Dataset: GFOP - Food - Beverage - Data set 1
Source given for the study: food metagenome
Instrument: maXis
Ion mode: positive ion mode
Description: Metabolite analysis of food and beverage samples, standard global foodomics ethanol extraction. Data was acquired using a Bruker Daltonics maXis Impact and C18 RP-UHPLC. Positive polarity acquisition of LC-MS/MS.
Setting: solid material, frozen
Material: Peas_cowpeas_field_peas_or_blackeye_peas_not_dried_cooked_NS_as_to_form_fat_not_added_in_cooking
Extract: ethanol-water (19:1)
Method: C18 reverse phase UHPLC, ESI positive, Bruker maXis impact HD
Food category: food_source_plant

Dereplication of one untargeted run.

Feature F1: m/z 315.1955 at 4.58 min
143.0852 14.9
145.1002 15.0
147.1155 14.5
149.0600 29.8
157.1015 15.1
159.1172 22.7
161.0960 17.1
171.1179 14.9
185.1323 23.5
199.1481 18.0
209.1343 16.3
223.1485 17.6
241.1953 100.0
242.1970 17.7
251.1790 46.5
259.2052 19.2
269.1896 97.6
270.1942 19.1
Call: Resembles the [M+H]+ spectrum of 7beta,18-Dihydroxykaurenolide (C=C1CC23CC1CCC2C1(C)CCCC2(CO)C(=O)OC(C21)C3O, m/z 333.2060); the precursor differs by -H2O. That gives C20H27O3+. The scaffold is a hypothesis.
Fragment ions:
- 143.0852 C11H11+
- 145.1002 C11H13+
- 157.1015 C12H13+
- 159.1172 C12H15+
- 161.0960 C11H13O+
- 185.1323 C14H17+
- 199.1481 C15H19+
- 223.1485 C17H19+
- 241.1953 C18H25+
- 251.1790 C19H23+
- 269.1896 C19H25O+

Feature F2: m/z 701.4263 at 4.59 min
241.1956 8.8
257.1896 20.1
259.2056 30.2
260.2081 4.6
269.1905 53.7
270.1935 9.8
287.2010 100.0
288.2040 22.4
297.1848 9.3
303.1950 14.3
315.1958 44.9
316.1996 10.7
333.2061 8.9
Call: Ion formula C40H61O10+; adduct and structure open.
Fragment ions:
- 241.1956 C18H25+
- 257.1896 C18H25O+
- 259.2056 C18H27O+
- 269.1905 C19H25O+
- 287.2010 C19H27O2+
- 297.1848 C20H25O2+
- 303.1950 C19H27O3+
- 315.1958 C20H27O3+
- 333.2061 C20H29O4+
Structure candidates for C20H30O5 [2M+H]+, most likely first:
- CC1(C(=O)O)CCCC2(C)C3CC(O)C4(CO)CC3(CCC12)CC4=O: 0.06
- CC1(C(=O)O)CCCC2(C)C1CC(O)C13CC(=O)C(CO)(CCC21)C3: 0.04
- other: 0.90

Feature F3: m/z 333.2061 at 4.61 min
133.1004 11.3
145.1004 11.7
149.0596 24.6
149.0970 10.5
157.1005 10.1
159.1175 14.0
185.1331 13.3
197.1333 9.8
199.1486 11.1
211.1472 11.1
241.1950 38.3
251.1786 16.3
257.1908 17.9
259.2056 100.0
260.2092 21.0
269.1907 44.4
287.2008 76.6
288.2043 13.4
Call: C20H29O4+; most likely C20H28O4 as [M+H]+. No structure assigned.
Fragment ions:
- 133.1004 C10H13+
- 145.1004 C11H13+
- 149.0596 C9H9O2+
- 149.0970 C10H13O+
- 157.1005 C12H13+
- 159.1175 C12H15+
- 185.1331 C14H17+
- 197.1333 C15H17+
- 199.1486 C15H19+
- 211.1472 C16H19+
- 241.1950 C18H25+
- 251.1786 C19H23+
- 257.1908 C18H25O+
- 259.2056 C18H27O+
- 269.1907 C19H25O+
- 287.2008 C19H27O2+

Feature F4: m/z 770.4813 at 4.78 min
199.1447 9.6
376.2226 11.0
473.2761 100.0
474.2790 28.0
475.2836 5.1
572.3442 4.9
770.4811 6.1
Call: C40H64N7O8+; most likely C40H63N7O8 as [M+H]+. No structure assigned.
Fragment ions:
- 199.1447 C10H19N2O2+
- 376.2226 C20H30N3O4+
- 473.2761 C25H37N4O5+
- 572.3442 C30H46N5O6+
- 770.4811 precursor
Structure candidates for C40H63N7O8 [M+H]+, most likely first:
- CC(C)CC(NC(=O)C(Cc1ccccc1)NC(=O)C1CCCN1C(=O)C1CCCN1C(=O)C(NC(=O)C(NC(=O)C(N)C(C)C)C(C)C)C(C)C)C(=O)O (in silico): 0.15
- other: 0.85

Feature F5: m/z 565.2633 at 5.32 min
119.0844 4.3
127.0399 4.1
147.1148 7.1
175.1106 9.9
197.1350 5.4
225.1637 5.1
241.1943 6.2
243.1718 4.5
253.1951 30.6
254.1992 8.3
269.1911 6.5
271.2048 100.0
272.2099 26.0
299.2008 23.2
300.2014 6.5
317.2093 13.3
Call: Not annotated.

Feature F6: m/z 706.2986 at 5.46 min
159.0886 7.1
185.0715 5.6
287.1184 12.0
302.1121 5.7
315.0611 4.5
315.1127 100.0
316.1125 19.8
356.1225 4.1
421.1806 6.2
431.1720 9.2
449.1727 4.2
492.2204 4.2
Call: No annotation.

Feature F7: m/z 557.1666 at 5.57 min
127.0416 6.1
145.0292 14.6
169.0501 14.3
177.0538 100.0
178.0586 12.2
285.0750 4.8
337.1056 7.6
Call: Ion formula C28H29O12+; adduct and structure open.
Fragment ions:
- 145.0292 C9H5O2+
- 169.0501 C8H9O4+
- 177.0538 C10H9O3+
- 285.0750 C16H13O5+

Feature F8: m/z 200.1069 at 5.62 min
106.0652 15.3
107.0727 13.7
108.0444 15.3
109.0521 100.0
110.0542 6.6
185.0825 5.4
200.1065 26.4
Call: C13H14NO+; most likely C13H13NO as [M+H]+. No structure assigned.
Fragment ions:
- 106.0652 C7H8N+
- 107.0727 C7H9N+•
- 108.0444 C6H6NO+
- 109.0521 C6H7NO+•
- 200.1065 precursor

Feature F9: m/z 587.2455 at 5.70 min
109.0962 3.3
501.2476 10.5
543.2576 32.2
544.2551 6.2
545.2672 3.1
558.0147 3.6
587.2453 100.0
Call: Ion formula C29H40NaO11+; adduct and structure open.
Fragment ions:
- 543.2576 C28H40NaO9+
- 587.2453 precursor

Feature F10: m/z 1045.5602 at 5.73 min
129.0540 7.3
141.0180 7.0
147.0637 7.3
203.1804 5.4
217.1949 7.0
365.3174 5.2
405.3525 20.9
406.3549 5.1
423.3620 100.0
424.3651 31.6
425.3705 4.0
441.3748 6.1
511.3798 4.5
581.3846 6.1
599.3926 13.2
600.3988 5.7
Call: C52H85O21+; most likely C52H84O21 as [M+H]+. No structure assigned.
Fragment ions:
- 129.0540 C6H9O3+
- 141.0180 C6H5O4+
- 203.1804 C15H23+
- 217.1949 C16H25+
- 405.3525 C30H45+
- 423.3620 C30H47O+
- 511.3798 C33H51O4+
- 581.3846 C36H53O6+
- 599.3926 C36H55O7+
Structure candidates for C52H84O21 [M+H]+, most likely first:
- CC1OC(OC2C(OC3C(OC4CCC5(C)C(CCC6(C)C5CC=C5C7CC(C)(C)CC(OC8OCC(O)C(O)C8O)C7(C)CCC56C)C4(C)CO)OC(C(=O)O)C(O)C3O)OCC(O)C2O)C(O)C(O)C1O: 0.18
- other: 0.82

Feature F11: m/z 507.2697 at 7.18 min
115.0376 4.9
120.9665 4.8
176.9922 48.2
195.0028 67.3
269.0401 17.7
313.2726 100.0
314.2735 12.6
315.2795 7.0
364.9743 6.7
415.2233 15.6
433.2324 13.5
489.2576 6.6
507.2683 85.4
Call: [M+Na]+ of LPG 16:0, C22H45O9P.
Fragment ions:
- 115.0376 C3H8NaO3+
- 176.9922 C3H7NaO5P+
- 195.0028 C3H9NaO6P+
- 269.0401 C6H15NaO8P+
- 313.2726 C19H37O3+
- 433.2324 C19H39NaO7P+
- 489.2576 C22H43NaO8P+
- 507.2683 precursor

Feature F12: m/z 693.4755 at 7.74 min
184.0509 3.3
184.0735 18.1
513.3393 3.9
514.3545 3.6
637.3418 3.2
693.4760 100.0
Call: Unassigned.

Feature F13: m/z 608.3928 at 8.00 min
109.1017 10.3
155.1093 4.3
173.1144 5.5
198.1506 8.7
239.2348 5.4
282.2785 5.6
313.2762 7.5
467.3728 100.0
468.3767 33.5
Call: Ion formula C30H59NO9P+; adduct and structure open.
Fragment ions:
- 109.1017 C8H13+
- 282.2785 C18H36NO+
- 467.3728 C28H51O5+

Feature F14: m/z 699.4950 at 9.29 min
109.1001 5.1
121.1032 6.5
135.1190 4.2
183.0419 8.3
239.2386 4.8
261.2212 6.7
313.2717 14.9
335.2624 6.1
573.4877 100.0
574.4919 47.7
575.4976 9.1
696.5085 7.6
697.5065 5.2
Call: Not annotated.

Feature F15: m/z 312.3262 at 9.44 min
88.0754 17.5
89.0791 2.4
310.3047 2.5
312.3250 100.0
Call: Ion formula C20H42NO+; adduct and structure open.
Fragment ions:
- 88.0754 C4H10NO+
- 312.3250 precursor

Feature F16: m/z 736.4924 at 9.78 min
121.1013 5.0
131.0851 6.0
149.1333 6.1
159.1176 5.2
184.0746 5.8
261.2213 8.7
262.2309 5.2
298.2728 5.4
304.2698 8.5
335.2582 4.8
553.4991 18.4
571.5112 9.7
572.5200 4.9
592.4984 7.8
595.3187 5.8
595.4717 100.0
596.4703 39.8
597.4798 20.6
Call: Ion formula C41H71NO8P+; adduct and structure open. Likely class: Glycerophospholipids.
Fragment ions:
- 121.1013 C9H13+
- 131.0851 C10H11+
- 149.1333 C11H17+
- 159.1176 C12H15+
- 261.2213 C18H29O+
- 335.2582 C21H35O3+
- 553.4991 C38H65O2+
- 595.4717 C39H63O4+

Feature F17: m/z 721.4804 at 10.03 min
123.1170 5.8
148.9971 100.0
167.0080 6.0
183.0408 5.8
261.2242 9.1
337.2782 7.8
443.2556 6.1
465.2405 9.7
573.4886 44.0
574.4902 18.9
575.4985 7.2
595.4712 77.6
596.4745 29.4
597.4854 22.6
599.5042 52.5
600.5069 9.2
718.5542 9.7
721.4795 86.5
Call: C39H71NaO8P+; most likely C39H71O8P as [M+Na]+. No structure assigned. Likely class: Glycerophospholipids.
Fragment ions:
- 123.1170 C9H15+
- 148.9971 C2H7NaO4P+
- 167.0080 C2H9NaO5P+
- 443.2556 C23H40O6P+
- 573.4886 C37H65O4+
- 597.4854 C37H66NaO4+
- 721.4795 precursor
Structure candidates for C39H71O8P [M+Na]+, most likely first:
- CCC=CCC=CCC=CCCCCCCCC(=O)OC(COC(=O)CCCCCCCCCCCCCCC)COP(=O)(O)OCC: 0.30
- CCC=CCC=CCC=CCCCCCCCC(=O)OCC(COP(=O)(O)OCC)OC(=O)CCCCCCCCCCCCCCC (in silico): 0.06
- CCCCC=CCCCCCCCC(=O)OCC(COP(=O)(O)OCC)OC(=O)CCCCCCCCCC=CCC=CCCCCC: 0.05
- other: 0.59

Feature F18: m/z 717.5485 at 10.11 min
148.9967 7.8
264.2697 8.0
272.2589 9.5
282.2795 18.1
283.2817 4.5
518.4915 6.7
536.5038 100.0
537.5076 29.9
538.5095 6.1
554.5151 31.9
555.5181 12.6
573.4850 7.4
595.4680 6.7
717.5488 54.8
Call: Unknown.

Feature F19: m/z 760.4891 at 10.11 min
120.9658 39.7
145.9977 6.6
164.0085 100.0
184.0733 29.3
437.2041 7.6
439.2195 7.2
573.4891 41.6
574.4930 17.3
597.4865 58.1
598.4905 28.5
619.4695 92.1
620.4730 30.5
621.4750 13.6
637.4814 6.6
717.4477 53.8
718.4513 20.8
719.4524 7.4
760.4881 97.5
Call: Ion formula C41H72NNaO8P+; adduct and structure open.
Fragment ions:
- 145.9977 C2H6NNaO3P+
- 164.0085 C2H8NNaO4P+
- 573.4891 C37H65O4+
- 619.4695 C39H64NaO4+
- 717.4477 C39H67NaO8P+
- 760.4881 precursor

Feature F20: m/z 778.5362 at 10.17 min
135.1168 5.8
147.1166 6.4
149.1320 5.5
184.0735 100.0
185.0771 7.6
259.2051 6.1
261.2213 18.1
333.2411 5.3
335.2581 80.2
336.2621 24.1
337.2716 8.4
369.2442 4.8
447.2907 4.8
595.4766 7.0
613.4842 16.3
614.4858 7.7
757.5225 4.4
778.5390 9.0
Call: Lipid: PC 36:6 (C44H76NO8P, [M+H]+).
Fragment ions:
- 135.1168 C10H15+
- 147.1166 C11H15+
- 149.1320 C11H17+
- 184.0735 C5H15NO4P+
- 259.2051 C18H27O+
- 261.2213 C18H29O+
- 335.2581 C21H35O3+
- 613.4842 C39H65O5+
- 778.5390 precursor

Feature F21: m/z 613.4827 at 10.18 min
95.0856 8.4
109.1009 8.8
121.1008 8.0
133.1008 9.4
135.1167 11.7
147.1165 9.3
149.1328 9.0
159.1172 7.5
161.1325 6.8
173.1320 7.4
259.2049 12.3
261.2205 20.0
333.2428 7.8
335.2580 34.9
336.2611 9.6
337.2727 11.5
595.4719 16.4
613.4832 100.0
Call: Ion formula C39H65O5+; adduct and structure open.
Fragment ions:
- 95.0856 C7H11+
- 109.1009 C8H13+
- 121.1008 C9H13+
- 133.1008 C10H13+
- 135.1167 C10H15+
- 147.1165 C11H15+
- 149.1328 C11H17+
- 159.1172 C12H15+
- 161.1325 C12H17+
- 173.1320 C13H17+
- 259.2049 C18H27O+
- 261.2205 C18H29O+
- 333.2428 C21H33O3+
- 335.2580 C21H35O3+
- 337.2727 C21H37O3+
- 595.4719 C39H63O4+
- 613.4832 precursor

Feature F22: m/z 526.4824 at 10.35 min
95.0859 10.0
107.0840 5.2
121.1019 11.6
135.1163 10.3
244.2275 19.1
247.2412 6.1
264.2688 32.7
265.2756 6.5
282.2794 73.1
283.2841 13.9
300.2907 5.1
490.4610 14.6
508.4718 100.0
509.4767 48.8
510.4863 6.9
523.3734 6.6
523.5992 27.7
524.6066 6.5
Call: Ion formula C32H64NO4+; adduct and structure open.
Fragment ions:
- 95.0859 C7H11+
- 121.1019 C9H13+
- 135.1163 C10H15+
- 244.2275 C14H30NO2+
- 247.2412 C18H31+
- 264.2688 C18H34N+
- 282.2794 C18H36NO+
- 300.2907 C18H38NO2+
- 490.4610 C32H60NO2+
- 508.4718 C32H62NO3+

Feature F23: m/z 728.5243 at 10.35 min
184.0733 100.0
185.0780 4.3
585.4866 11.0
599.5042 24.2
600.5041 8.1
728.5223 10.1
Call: PC 32:3, C40H74NO8P, [M+H]+; phosphatidylcholine by its class-specific fragments. Only the total of carbons and double bonds is known.
Fragment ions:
- 184.0733 C5H15NO4P+
- 585.4866 C38H65O4+
- 599.5042 C39H67O4+
- 728.5223 precursor

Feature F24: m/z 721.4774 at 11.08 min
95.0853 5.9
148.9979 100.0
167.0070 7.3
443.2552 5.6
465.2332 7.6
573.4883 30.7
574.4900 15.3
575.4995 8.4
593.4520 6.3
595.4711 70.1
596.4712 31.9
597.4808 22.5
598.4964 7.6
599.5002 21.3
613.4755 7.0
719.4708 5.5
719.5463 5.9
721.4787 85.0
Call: C39H71NaO8P+; most likely C39H71O8P as [M+Na]+. No structure assigned.
Fragment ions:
- 95.0853 C7H11+
- 148.9979 C2H7NaO4P+
- 443.2552 C23H40O6P+
- 573.4883 C37H65O4+
- 575.4995 C35H68NaO4+
- 599.5002 C37H68NaO4+
- 721.4787 precursor
Structure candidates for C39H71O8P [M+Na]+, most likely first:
- CCC=CCC=CCC=CCCCCCCCC(=O)OC(COC(=O)CCCCCCCCCCCCCCC)COP(=O)(O)OCC: 0.30
- CCC=CCC=CCC=CCCCCCCCC(=O)OCC(COP(=O)(O)OCC)OC(=O)CCCCCCCCCCCCCCC (in silico): 0.06
- CCCCC=CCCCCCCCC(=O)OCC(COP(=O)(O)OCC)OC(=O)CCCCCCCCCC=CCC=CCCCCC: 0.05
- other: 0.59

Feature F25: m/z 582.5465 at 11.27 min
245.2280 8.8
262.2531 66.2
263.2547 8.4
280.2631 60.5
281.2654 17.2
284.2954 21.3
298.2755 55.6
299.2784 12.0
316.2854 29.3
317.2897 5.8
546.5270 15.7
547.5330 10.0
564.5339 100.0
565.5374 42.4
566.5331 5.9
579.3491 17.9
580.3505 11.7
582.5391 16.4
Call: C36H72NO4+; most likely C36H71NO4 as [M+H]+. No structure assigned.
Fragment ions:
- 262.2531 C18H32N+
- 280.2631 C18H34NO+
- 284.2954 C18H38NO+
- 316.2854 C18H38NO3+
- 564.5339 C36H70NO3+
- 582.5391 precursor

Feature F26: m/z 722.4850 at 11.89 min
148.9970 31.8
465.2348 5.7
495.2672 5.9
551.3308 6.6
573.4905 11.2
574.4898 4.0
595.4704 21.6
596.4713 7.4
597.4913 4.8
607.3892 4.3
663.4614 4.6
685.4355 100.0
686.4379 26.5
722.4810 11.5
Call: Unassigned.

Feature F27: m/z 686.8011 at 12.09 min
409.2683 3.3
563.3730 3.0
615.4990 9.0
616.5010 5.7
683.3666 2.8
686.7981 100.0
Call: Unassigned.

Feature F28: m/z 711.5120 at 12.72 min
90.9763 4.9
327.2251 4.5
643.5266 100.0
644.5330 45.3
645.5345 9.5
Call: Unassigned.

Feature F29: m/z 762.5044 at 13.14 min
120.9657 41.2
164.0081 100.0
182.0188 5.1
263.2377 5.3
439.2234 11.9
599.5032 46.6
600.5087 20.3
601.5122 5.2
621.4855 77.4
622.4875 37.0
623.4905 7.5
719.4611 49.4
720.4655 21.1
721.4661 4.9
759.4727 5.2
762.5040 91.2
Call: C41H74NNaO8P+; most likely C41H74NO8P as [M+Na]+. No structure assigned.
Fragment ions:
- 164.0081 C2H8NNaO4P+
- 182.0188 C2H10NNaO5P+
- 263.2377 C18H31O+
- 719.4611 C39H69NaO8P+
- 762.5040 precursor
